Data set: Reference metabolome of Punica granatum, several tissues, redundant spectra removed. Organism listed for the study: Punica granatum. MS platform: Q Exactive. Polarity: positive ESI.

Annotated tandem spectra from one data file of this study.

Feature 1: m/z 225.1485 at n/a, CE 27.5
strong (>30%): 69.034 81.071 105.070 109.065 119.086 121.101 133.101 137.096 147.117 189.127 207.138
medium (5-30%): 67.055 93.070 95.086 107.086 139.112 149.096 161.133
C13H21O3+; most likely C13H20O3 as [M+H]+. No structure assigned. Estimated probability 0.99.
Assigned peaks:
  207.138 C13H19O2+ loss of H2O
  189.127 C13H17O+ loss of 2 H2O
  161.133 C12H17+ loss of CH2O2 + H2O
  149.096 C10H13O+ loss of C3H8O2
  147.117 C11H15+ loss of C2H6O3
  139.112 C9H15O+ loss of C4H6O2
  137.096 C9H13O+ loss of C4H8O2
  133.101 C10H13+ loss of C3H8O3
  121.101 C9H13+
  119.086 C9H11+
  109.065 C7H9O+
  107.086 C8H11+
  105.070 C8H9+
  95.086 C7H11+
  93.070 C7H9+
  81.071 C6H9+
  69.034 C4H5O+
  67.055 C5H7+

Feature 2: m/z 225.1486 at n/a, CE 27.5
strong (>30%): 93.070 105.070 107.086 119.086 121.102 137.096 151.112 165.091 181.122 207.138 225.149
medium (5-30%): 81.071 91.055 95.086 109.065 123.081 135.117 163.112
C13H21O3+; most likely C13H20O3 as [M+H]+. No structure assigned. Estimated probability 0.85.
Assigned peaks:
  225.149 C13H21O3+ precursor
  207.138 C13H19O2+ loss of H2O
  181.122 C11H17O2+ loss of C2H4O
  165.091 C10H13O2+ loss of C3H8O
  163.112 C11H15O+ loss of C2H6O2
  151.112 C10H15O+ loss of C3H6O2
  137.096 C9H13O+ loss of C4H8O2
  135.117 C10H15+ loss of C3H6O3
  123.081 C8H11O+
  121.102 C9H13+
  119.086 C9H11+
  109.065 C7H9O+
  107.086 C8H11+
  105.070 C8H9+
  95.086 C7H11+
  93.070 C7H9+
  91.055 C7H7+
  81.071 C6H9+

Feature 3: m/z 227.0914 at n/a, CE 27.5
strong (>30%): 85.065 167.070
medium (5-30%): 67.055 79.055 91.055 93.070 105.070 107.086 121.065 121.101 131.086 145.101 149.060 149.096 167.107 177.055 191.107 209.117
C11H15O5+; most likely C11H14O5 as [M+H]+. No structure assigned. Estimated probability 0.92.
Assigned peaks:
  177.055 C10H9O3+ loss of CH6O2
  167.070 C9H11O3+ loss of C2H4O2
  149.096 C10H13O+ loss of CH2O4
  149.060 C9H9O2+ loss of C2H6O3
  131.086 C10H11+ loss of CH4O5
  121.101 C9H13+
  121.065 C8H9O+
  107.086 C8H11+
  105.070 C8H9+
  93.070 C7H9+
  91.055 C7H7+
  85.065 C5H9O+
  79.055 C6H7+
  67.055 C5H7+

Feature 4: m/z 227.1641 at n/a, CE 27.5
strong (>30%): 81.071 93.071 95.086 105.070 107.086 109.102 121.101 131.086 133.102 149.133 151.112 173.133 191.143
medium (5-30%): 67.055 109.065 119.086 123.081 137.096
The ion is C13H23O3+. Estimated probability 1.00.
Assigned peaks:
  191.143 C13H19O+ loss of 2 H2O
  173.133 C13H17+ loss of 3 H2O
  151.112 C10H15O+ loss of C3H8O2
  149.133 C11H17+ loss of C2H6O3
  137.096 C9H13O+ loss of C4H10O2
  133.102 C10H13+ loss of C3H10O3
  131.086 C10H11+ loss of C3H12O3
  123.081 C8H11O+
  121.101 C9H13+
  119.086 C9H11+
  109.102 C8H13+
  109.065 C7H9O+
  107.086 C8H11+
  105.070 C8H9+
  95.086 C7H11+
  93.071 C7H9+
  81.071 C6H9+
  67.055 C5H7+

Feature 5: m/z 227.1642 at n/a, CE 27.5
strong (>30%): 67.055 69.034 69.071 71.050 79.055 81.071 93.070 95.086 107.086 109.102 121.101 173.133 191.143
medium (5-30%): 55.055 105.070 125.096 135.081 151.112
C13H23O3+; most likely C13H22O3 as [M+H]+. No structure assigned. Estimated probability 0.93.
Assigned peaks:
  191.143 C13H19O+ loss of 2 H2O
  173.133 C13H17+ loss of 3 H2O
  151.112 C10H15O+ loss of C3H8O2
  125.096 C8H13O+
  121.101 C9H13+
  109.102 C8H13+
  107.086 C8H11+
  105.070 C8H9+
  95.086 C7H11+
  93.070 C7H9+
  81.071 C6H9+
  79.055 C6H7+
  71.050 C4H7O+
  69.071 C5H9+
  69.034 C4H5O+
  67.055 C5H7+
  55.055 C4H7+

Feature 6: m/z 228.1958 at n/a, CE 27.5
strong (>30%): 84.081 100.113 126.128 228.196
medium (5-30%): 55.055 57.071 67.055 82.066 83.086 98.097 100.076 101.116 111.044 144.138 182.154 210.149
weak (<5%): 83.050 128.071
C13H26NO2+; most likely C13H25NO2 as [M+H]+. No structure assigned. Estimated probability 0.94.
Assigned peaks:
  228.196 C13H26NO2+ precursor
  182.154 C11H20NO+ loss of C2H6O
  144.138 C8H18NO+ loss of C5H8O
  128.071 C6H10NO2+
  126.128 C8H16N+
  111.044 C6H7O2+
  100.113 C6H14N+
  100.076 C5H10NO+
  98.097 C6H12N+
  84.081 C5H10N+
  83.086 C6H11+
  83.050 C5H7O+
  82.066 C5H8N+
  67.055 C5H7+
  57.071 C4H9+
  55.055 C4H7+

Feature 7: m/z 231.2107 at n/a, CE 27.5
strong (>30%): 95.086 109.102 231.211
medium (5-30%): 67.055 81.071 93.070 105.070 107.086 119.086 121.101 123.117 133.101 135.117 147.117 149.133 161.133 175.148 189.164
The ion is C17H27+. Estimated probability 1.00.
Possible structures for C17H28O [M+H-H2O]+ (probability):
  OC1(C2CCC3CCCCC3C2)C2CCCCC21, p=11%
  8-(cyclohepten-1-yl)spiro[4.5]decan-8-ol, OC1(C2=CCCCCC2)CCC2(CCCC2)CC1, p=5%
  di(cycloocten-1-yl)methanol, OC(C1=CCCCCCC1)C1=CCCCCCC1, p=4%
  something else, p=80%
Assigned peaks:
  231.211 C17H27+ precursor
  189.164 C14H21+ loss of C3H6
  175.148 C13H19+ loss of C4H8
  161.133 C12H17+ loss of C5H10
  149.133 C11H17+ loss of C6H10
  147.117 C11H15+ loss of C6H12
  135.117 C10H15+ loss of C7H12
  133.101 C10H13+ loss of C7H14
  123.117 C9H15+
  121.101 C9H13+
  119.086 C9H11+
  109.102 C8H13+
  107.086 C8H11+
  105.070 C8H9+
  95.086 C7H11+
  93.070 C7H9+
  81.071 C6H9+
  67.055 C5H7+

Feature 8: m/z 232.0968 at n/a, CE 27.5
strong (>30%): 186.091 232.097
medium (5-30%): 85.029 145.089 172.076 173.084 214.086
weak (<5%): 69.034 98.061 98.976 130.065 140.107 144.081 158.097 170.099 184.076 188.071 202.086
C13H14NO3+; most likely C13H13NO3 as [M+H]+. No structure assigned. Estimated probability 0.70.
Assigned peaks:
  232.097 C13H14NO3+ precursor
  214.086 C13H12NO2+ loss of H2O
  186.091 C12H12NO+ loss of CH2O2
  173.084 C11H11NO+•
  172.076 C11H10NO+ loss of C2H4O2
  145.089 C10H11N+•
  144.081 C10H10N+ loss of C3H4O3
  130.065 C9H8N+
  85.029 C4H5O2+

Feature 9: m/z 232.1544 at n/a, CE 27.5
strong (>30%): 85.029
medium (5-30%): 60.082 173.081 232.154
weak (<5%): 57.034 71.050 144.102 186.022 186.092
[M]+ of CAR 4:0, C11H22NO4; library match, given at the level the spectrum supports.
Assigned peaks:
  232.154 C11H22NO4+ precursor
  173.081 C8H13O4+ loss of C3H9N
  144.102 C7H14NO2+ loss of C4H8O2
  85.029 C4H5O2+
  71.050 C4H7O+
  60.082 C3H10N+
  57.034 C3H5O+

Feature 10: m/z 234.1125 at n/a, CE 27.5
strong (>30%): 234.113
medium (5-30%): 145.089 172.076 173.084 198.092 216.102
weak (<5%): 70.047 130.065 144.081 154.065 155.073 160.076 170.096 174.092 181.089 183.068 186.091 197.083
C13H16NO3+; most likely C13H15NO3 as [M+H]+. No structure assigned. Estimated probability 1.00.
Possible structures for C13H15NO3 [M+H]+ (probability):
  Cc1ccc2ccc(CC(O)CO)c(O)c2n1 (in silico), p=12%
  3-[2-amino-3-(furan-3-yl)phenyl]propane-1,2-diol, Nc1c(CC(O)CO)cccc1-c1ccoc1, p=5%
  something else, p=83%
Assigned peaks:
  234.113 C13H16NO3+ precursor
  216.102 C13H14NO2+ loss of H2O
  198.092 C13H12NO+ loss of 2 H2O
  186.091 C12H12NO+ loss of CH4O2
  183.068 C12H9NO+•
  173.084 C11H11NO+•
  172.076 C11H10NO+ loss of C2H6O2
  170.096 C12H12N+ loss of CH2O2 + H2O
  145.089 C10H11N+•
  144.081 C10H10N+ loss of C3H6O3
  130.065 C9H8N+

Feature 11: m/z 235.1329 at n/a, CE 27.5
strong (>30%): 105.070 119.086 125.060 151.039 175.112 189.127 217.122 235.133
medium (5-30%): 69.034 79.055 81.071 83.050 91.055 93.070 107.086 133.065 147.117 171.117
C14H19O3+; most likely C14H18O3 as [M+H]+. No structure assigned. Estimated probability 0.87.
Assigned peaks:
  235.133 C14H19O3+ precursor
  217.122 C14H17O2+ loss of H2O
  189.127 C13H17O+ loss of CH2O2
  175.112 C12H15O+ loss of C2H4O2
  171.117 C13H15+ loss of CH2O2 + H2O
  151.039 C8H7O3+ loss of C6H12
  147.117 C11H15+ loss of C3H4O3
  133.065 C9H9O+
  125.060 C7H9O2+
  119.086 C9H11+
  107.086 C8H11+
  105.070 C8H9+
  93.070 C7H9+
  91.055 C7H7+
  83.050 C5H7O+
  81.071 C6H9+
  79.055 C6H7+
  69.034 C4H5O+

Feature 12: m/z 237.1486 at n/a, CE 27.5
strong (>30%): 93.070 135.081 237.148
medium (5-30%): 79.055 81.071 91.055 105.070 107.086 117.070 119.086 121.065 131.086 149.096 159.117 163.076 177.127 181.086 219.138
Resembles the [M+H]+ spectrum of Jasmonic acid (CCC=CCC1C(=O)CCC1CC(=O)O, m/z 211.1329); the precursor differs by +C2H2. So [M+H]+ of C14H20O3. Most simply C2H2 more (two carbons and a double bond), position undetermined. The link is tentative.
Assigned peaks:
  237.148 C14H21O3+ precursor
  181.086 C10H13O3+ loss of C4H8
  177.127 C12H17O+ loss of C2H4O2
  163.076 C10H11O2+ loss of C4H10O
  159.117 C12H15+ loss of C2H6O3
  149.096 C10H13O+ loss of C4H8O2
  135.081 C9H11O+
  131.086 C10H11+
  121.065 C8H9O+
  119.086 C9H11+
  117.070 C9H9+
  107.086 C8H11+
  105.070 C8H9+
  93.070 C7H9+
  91.055 C7H7+
  81.071 C6H9+
  79.055 C6H7+

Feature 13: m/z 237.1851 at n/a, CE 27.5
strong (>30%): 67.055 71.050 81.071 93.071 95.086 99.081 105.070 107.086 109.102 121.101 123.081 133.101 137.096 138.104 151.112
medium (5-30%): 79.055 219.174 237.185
C15H25O2+; most likely C15H24O2 as [M+H]+. No structure assigned. Estimated probability 0.90.
Assigned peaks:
  237.185 C15H25O2+ precursor
  219.174 C15H23O+ loss of H2O
  151.112 C10H15O+ loss of C5H10O
  137.096 C9H13O+
  133.101 C10H13+
  123.081 C8H11O+
  121.101 C9H13+
  109.102 C8H13+
  107.086 C8H11+
  105.070 C8H9+
  99.081 C6H11O+
  95.086 C7H11+
  93.071 C7H9+
  81.071 C6H9+
  79.055 C6H7+
  71.050 C4H7O+
  67.055 C5H7+

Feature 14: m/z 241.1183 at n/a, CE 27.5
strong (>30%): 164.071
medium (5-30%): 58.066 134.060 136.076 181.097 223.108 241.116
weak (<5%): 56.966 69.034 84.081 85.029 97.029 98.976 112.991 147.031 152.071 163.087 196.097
The ion is C11H17N2O4+. Estimated probability 0.99.
Assigned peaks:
  223.108 C11H15N2O3+ loss of H2O
  181.097 C9H13N2O2+ loss of C2H4O2
  164.071 C9H10NO2+ loss of C2H7NO2
  136.076 C8H10NO+
  134.060 C8H8NO+
  85.029 C4H5O2+
  58.066 C3H8N+

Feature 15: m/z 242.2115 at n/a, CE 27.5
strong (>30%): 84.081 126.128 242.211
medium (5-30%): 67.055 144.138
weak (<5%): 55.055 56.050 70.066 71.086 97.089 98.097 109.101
C14H28NO2+; most likely C14H27NO2 as [M+H]+. No structure assigned. Estimated probability 0.96.
Assigned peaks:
  242.211 C14H28NO2+ precursor
  144.138 C8H18NO+ loss of C6H10O
  126.128 C8H16N+
  98.097 C6H12N+
  84.081 C5H10N+
  67.055 C5H7+
  56.050 C3H6N+

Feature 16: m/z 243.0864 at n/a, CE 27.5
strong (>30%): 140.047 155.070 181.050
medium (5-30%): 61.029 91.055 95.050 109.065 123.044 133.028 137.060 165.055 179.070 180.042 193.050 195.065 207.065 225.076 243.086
C11H15O6+; most likely C11H14O6 as [M+H]+. No structure assigned. Estimated probability 0.98.
Possible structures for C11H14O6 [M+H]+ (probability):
  2,3-dihydroxy-1-(4-hydroxy-3,5-dimethoxyphenyl)propan-1-one, COc1cc(C(=O)C(O)CO)cc(OC)c1O, p=48%
  methyl 2-hydroxy-2-(4-hydroxy-3,5-dimethoxyphenyl)acetate, COC(=O)C(O)c1cc(OC)c(O)c(OC)c1, p=4%
  something else, p=48%
Assigned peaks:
  243.086 C11H15O6+ precursor
  225.076 C11H13O5+ loss of H2O
  207.065 C11H11O4+ loss of 2 H2O
  195.065 C10H11O4+ loss of CH4O2
  193.050 C10H9O4+ loss of CH6O2
  181.050 C9H9O4+ loss of C2H6O2
  180.042 C9H8O4+•
  179.070 C10H11O3+ loss of CH2O2 + H2O
  165.055 C9H9O3+ loss of C2H6O3
  155.070 C8H11O3+ loss of C3H4O3
  140.047 C7H8O3+•
  137.060 C8H9O2+
  133.028 C8H5O2+
  123.044 C7H7O2+
  109.065 C7H9O+
  95.050 C6H7O+
  91.055 C7H7+
  61.029 C2H5O2+

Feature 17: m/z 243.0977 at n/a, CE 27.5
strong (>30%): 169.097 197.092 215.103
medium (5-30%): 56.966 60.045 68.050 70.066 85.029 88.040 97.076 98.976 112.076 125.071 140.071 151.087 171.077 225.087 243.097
C10H15N2O5+; most likely C10H14N2O5 as [M+H]+. No structure assigned. Estimated probability 0.84.
Assigned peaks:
  243.097 C10H15N2O5+ precursor
  225.087 C10H13N2O4+ loss of H2O
  215.103 C9H15N2O4+ loss of CO
  197.092 C9H13N2O3+ loss of CH2O2
  171.077 C7H11N2O3+ loss of C3H4O2
  169.097 C8H13N2O2+ loss of C2H2O3
  151.087 C8H11N2O+ loss of C2H4O4
  140.071 C7H10NO2+
  125.071 C6H9N2O+
  112.076 C6H10NO+
  97.076 C5H9N2+
  88.040 C3H6NO2+
  85.029 C4H5O2+
  70.066 C4H8N+
  68.050 C4H6N+
  60.045 C2H6NO+

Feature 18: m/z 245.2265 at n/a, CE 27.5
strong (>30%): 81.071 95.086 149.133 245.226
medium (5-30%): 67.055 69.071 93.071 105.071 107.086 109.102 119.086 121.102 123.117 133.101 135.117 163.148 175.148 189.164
The ion is C18H29+. Estimated probability 1.00.
Assigned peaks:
  245.226 C18H29+ precursor
  189.164 C14H21+ loss of C4H8
  175.148 C13H19+ loss of C5H10
  163.148 C12H19+ loss of C6H10
  149.133 C11H17+ loss of C7H12
  135.117 C10H15+
  133.101 C10H13+
  123.117 C9H15+
  121.102 C9H13+
  119.086 C9H11+
  109.102 C8H13+
  107.086 C8H11+
  105.071 C8H9+
  95.086 C7H11+
  93.071 C7H9+
  81.071 C6H9+
  69.071 C5H9+
  67.055 C5H7+

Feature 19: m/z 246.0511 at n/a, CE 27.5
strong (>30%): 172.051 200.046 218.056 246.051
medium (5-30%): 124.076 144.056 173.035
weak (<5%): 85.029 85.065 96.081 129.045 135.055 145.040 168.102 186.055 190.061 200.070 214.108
C11H8N3O4+; most likely C11H7N3O4 as [M+H]+. No structure assigned. Estimated probability 0.97.
Assigned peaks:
  246.051 C11H8N3O4+ precursor
  218.056 C10H8N3O3+ loss of CO
  200.046 C10H6N3O2+ loss of CH2O2
  173.035 C9H5N2O2+ loss of C2H3NO2
  172.051 C9H6N3O+ loss of C2H2O3
  144.056 C8H6N3+

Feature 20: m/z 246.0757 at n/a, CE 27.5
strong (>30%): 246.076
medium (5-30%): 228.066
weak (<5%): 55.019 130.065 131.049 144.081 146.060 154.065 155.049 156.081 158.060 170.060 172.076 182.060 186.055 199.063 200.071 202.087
C13H12NO4+; most likely C13H11NO4 as [M+H]+. No structure assigned. Estimated probability 0.93.
Assigned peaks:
  246.076 C13H12NO4+ precursor
  228.066 C13H10NO3+ loss of H2O
  202.087 C12H12NO2+ loss of CO2
  200.071 C12H10NO2+ loss of CH2O2
  186.055 C11H8NO2+ loss of C2H4O2
  182.060 C12H8NO+ loss of CH2O2 + H2O
  172.076 C11H10NO+ loss of C2H2O3
  170.060 C11H8NO+ loss of C2H4O3
  158.060 C10H8NO+ loss of C3H4O3
  156.081 C11H10N+ loss of C2H2O4
  155.049 C11H7O+ loss of C2H5NO3
  154.065 C11H8N+ loss of C2H4O4
  146.060 C9H8NO+
  144.081 C10H10N+
  131.049 C9H7O+
  130.065 C9H8N+
  55.019 C3H3O+
